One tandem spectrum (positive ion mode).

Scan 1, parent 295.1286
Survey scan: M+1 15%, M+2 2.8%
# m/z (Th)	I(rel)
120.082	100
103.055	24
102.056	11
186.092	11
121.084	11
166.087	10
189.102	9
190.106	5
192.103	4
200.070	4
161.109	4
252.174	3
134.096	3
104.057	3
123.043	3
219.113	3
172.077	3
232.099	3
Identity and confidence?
Ion C14H19N2O5+, likely [M+H]+ of C14H18N2O5; structure open. Class: Carboxylic acids and derivatives. (p = 1.00). RT 2.1 min. Collision energy 15.
Peaks:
- 102.056 C4H8NO2+
- 103.055 C8H7+
- 120.082 C8H10N+
- 161.109 C10H13N2+
- 166.087 C9H12NO2+
- 186.092 C12H12NO+
- 189.102 C11H13N2O+
- 190.106 C8H16NO4+
- 192.103 C11H14NO2+
- 200.070 C12H10NO2+ (C2H9NO3 lost)
Ranked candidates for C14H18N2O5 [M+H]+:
- Glutamylphenylalanine, NC(CCC(=O)NC(Cc1ccccc1)C(=O)O)C(=O)O (16%)
- other (84%)

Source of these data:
Acquired on: Waters SYNAPT G2-S
